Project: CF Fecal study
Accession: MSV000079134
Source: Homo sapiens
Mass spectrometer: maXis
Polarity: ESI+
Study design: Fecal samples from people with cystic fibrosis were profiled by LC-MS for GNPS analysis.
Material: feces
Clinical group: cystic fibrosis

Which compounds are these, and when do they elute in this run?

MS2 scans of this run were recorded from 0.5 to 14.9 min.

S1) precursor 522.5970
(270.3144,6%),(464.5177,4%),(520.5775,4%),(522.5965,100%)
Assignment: The ion is C36H76N+. Confidence 1.00. Retention 13.4 min.
Assigned peaks: 270.3144 C18H40N+; 464.5177 C32H66N+; 522.5965 C36H76N+ precursor

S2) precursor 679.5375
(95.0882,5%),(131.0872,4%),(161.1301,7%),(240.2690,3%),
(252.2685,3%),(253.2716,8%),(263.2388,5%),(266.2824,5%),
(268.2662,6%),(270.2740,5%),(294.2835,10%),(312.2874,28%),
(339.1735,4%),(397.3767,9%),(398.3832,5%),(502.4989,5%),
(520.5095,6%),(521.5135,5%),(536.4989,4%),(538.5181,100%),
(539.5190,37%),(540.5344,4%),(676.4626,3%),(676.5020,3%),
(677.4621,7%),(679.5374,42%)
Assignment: C36H76N2O7P+; most likely C36H75N2O7P as [M+H]+. No structure assigned. Confidence 0.92. Retention 10.9 min.
Assigned peaks: 266.2824 C18H36N+; 312.2874 C19H38NO2+; 397.3767 C24H49N2O2+; 502.4989 C34H64NO+; 520.5095 C34H66NO2+; 538.5181 C34H68NO3+; 540.5344 C34H70NO3+; 679.5374 C36H76N2O7P+ precursor

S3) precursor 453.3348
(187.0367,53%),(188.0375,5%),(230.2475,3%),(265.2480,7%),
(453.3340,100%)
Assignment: The ion is C28H46NaO3+. Another ion of the same compound would help confirm this. Confidence 0.92. Retention 12.4 min.
Assigned peaks: 187.0367 C9H8NaO3+; 265.2480 C16H34NaO+; 453.3340 C28H46NaO3+ precursor

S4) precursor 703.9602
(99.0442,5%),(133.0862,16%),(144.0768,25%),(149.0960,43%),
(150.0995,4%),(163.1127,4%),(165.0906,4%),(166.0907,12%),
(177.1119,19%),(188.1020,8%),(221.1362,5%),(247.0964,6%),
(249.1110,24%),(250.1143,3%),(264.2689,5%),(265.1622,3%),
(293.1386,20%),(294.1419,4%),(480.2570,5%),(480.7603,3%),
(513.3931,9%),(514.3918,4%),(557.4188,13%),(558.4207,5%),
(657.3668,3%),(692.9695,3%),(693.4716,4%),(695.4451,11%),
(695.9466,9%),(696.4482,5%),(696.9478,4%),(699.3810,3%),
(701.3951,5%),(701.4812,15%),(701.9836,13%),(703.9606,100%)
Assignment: Best formula C18H21BrFN3O18 as [M+K]+; not identified further. Retention 12.2 min.
Assigned peaks: 99.0442 C5H7O2+; 133.0862 C6H13O3+; 144.0768 C5H10N3O2+; 163.1127 C8H16FO2+; 165.0906 C10H13O2+; 166.0907 C9H11FN2+•; 177.1119 C8H17O4+; 188.1020 C7H14N3O3+; 249.1110 C14H17O4+; 703.9606 C18H21BrFKN3O18+ precursor

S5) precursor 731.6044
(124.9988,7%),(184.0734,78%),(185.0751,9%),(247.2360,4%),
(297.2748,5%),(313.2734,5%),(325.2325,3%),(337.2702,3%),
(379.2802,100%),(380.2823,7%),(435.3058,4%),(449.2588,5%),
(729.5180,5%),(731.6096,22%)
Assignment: Lipid: SM 36:1;O2 (C41H83N2O6P, [M+H]+). Sum composition; the individual chains are not resolved. Retention 10.7 min.
Assigned peaks: 184.0734 C5H15NO4P+; 247.2360 C13H31N2O2+; 313.2734 C19H37O3+; 731.6096 C41H84N2O6P+ precursor

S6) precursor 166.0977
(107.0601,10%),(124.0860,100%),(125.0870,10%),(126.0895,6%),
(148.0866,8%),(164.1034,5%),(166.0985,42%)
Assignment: C8H12N3O+; most likely C8H11N3O as [M+H]+. No structure assigned. Confidence 0.97. Retention 12.3 min.
Assigned peaks: 107.0601 C6H7N2+; 124.0860 C6H10N3+; 148.0866 C8H10N3+; 166.0985 C8H12N3O+ precursor
Structure candidates for C8H11N3O [M+H]+, most likely first: N-(4,6-dimethylpyrimidin-2-yl)acetamide, CC(=O)Nc1nc(C)cc(C)n1, p=0.05; N-(2,5-dimethylpyrimidin-4-yl)acetamide, CC(=O)Nc1nc(C)ncc1C (in silico), p=0.05; other, p=0.90

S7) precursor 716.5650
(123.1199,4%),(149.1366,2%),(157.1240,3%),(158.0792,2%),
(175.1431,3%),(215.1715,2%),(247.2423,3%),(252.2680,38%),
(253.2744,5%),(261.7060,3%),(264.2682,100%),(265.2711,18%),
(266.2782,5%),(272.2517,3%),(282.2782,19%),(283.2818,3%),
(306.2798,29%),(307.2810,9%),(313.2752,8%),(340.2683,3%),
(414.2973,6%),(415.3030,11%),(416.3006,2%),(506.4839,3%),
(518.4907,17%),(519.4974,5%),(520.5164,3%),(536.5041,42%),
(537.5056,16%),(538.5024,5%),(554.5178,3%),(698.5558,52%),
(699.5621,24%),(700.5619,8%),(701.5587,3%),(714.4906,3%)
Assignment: C40H77NO9, [M+H]+: HexCer 34:1;O3 or an isomer (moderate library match). Retention 11.9 min.
Assigned peaks: 252.2680 C17H34N+; 264.2682 C18H34N+; 282.2782 C18H36NO+; 518.4907 C34H64NO2+; 536.5041 C34H66NO3+; 698.5558 C40H76NO8+

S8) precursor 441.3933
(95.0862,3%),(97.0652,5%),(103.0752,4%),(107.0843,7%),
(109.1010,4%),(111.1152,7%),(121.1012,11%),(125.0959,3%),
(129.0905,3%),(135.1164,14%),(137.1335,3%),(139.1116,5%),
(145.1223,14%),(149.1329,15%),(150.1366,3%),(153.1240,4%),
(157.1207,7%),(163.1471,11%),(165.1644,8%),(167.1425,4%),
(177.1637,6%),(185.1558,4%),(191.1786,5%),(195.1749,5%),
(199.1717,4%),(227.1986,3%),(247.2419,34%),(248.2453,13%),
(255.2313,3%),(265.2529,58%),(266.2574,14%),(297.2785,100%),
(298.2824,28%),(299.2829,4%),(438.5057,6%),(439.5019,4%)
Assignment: C27H53O4+; most likely C27H52O4 as [M+H]+. No structure assigned. Confidence 0.96. Retention 12.8 min.
Assigned peaks: 97.0652 C6H9O+; 107.0843 C8H11+; 109.1010 C8H13+; 121.1012 C9H13+; 135.1164 C10H15+; 139.1116 C9H15O+; 145.1223 C8H17O2+; 149.1329 C11H17+; 163.1471 C12H19+; 165.1644 C12H21+; 167.1425 C11H19O+; 177.1637 C13H21+; 191.1786 C14H23+; 195.1749 C13H23O+; 265.2529 C18H33O+; 297.2785 C19H37O2+

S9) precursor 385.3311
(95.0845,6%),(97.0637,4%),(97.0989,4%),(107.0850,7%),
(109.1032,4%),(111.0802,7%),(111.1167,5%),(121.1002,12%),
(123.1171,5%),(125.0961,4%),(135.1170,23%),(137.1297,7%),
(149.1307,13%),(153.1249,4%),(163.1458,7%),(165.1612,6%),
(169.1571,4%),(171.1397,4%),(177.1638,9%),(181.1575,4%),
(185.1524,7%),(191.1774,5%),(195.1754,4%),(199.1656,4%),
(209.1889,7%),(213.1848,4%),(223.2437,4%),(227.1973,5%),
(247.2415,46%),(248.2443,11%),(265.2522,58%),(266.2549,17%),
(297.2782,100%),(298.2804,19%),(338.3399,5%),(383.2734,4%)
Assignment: C23H45O4+; most likely C23H44O4 as [M+H]+. No structure assigned. Confidence 0.99. Retention 11.5 min.
Assigned peaks: 95.0845 C7H11+; 97.0637 C6H9O+; 107.0850 C8H11+; 111.0802 C7H11O+; 111.1167 C8H15+; 121.1002 C9H13+; 123.1171 C9H15+; 125.0961 C8H13O+; 135.1170 C10H15+; 177.1638 C13H21+; 185.1524 C11H21O2+; 209.1889 C14H25O+; 213.1848 C13H25O2+; 265.2522 C18H33O+; 297.2782 C19H37O2+
Structure candidates for C23H44O4 [M+H]+, most likely first: CCCCCCCCCC(CCCCCCCC(=O)OC)OC(=O)CCC (in silico), p=0.15; CCCCCCCCC(CCCCCCCCC(=O)OC)OC(=O)CCC (in silico), p=0.03; other, p=0.82
